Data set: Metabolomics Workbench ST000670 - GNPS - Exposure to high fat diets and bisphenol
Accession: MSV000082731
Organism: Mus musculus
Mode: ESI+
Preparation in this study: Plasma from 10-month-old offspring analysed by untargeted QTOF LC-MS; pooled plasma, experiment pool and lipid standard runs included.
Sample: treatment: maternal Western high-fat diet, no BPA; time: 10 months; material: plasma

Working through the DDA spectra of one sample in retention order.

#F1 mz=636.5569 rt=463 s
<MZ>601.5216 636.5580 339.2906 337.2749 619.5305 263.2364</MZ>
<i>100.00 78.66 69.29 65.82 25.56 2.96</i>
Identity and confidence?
Level 3: DG 18:1_18:2 | C39H70O5 | [M+NH4]+.
Annotated peaks: m/z 636.5580 C39H74NO5+ precursor; m/z 619.5305 C39H71O5+ (NH3 lost); m/z 601.5216 C39H69O4+ (H2O + NH3 lost); m/z 339.2906 C21H39O3+; m/z 337.2749 C21H37O3+

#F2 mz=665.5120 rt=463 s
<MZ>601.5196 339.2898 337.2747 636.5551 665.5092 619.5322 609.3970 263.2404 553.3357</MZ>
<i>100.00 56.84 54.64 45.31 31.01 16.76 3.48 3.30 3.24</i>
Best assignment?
Ion formula probably C41H70NaO5+.
Annotated peaks: m/z 665.5092 C41H70NaO5+ precursor; m/z 339.2898 C21H39O3+; m/z 337.2747 C21H37O3+

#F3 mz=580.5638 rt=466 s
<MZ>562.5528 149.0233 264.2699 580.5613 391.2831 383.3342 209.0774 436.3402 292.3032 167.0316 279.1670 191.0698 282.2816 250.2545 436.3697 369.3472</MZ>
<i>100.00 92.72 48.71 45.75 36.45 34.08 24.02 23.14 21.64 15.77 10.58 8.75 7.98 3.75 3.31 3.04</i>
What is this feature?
ceramide; Cer 18:1;O2/19:0; C37H73NO3; [M+H]+. Double-bond positions are not determined.
Annotated peaks: m/z 580.5613 C37H74NO3+ precursor; m/z 562.5528 C37H72NO2+ (H2O lost); m/z 264.2699 C18H34N+

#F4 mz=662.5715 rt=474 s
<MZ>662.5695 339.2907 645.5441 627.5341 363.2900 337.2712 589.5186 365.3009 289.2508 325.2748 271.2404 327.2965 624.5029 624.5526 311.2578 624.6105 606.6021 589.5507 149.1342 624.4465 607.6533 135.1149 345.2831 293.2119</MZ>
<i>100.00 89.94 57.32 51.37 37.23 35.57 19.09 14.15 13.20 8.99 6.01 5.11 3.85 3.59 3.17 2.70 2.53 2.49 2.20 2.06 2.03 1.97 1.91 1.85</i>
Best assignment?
diacylglycerol; DG 38:4; C41H72O5; [M+NH4]+.
Annotated peaks: m/z 662.5695 C41H76NO5+ precursor; m/z 645.5441 C41H73O5+ (NH3 lost); m/z 627.5341 C41H71O4+ (H2O + NH3 lost); m/z 589.5186 C38H69O4+ (C3H7NO lost); m/z 363.2900 C23H39O3+; m/z 339.2907 C21H39O3+; m/z 325.2748 C20H37O3+

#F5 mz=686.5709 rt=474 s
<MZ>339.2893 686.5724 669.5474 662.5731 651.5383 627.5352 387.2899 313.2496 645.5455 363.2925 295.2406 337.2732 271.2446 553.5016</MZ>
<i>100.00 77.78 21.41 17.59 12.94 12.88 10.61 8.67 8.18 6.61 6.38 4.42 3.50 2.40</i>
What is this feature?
Fragments are those of a diacylglycerol. Mass fits DG 40:6, C43H72O5, as [M+NH4]+.
Annotated peaks: m/z 686.5724 C43H76NO5+ precursor; m/z 669.5474 C43H73O5+ (NH3 lost); m/z 651.5383 C43H71O4+ (H2O + NH3 lost); m/z 645.5455 C41H73O5+ (C2H3N lost); m/z 627.5352 C41H71O4+ (C2H5NO lost); m/z 387.2899 C25H39O3+; m/z 339.2893 C21H39O3+; m/z 337.2732 C21H37O3+; m/z 295.2406 C22H31+
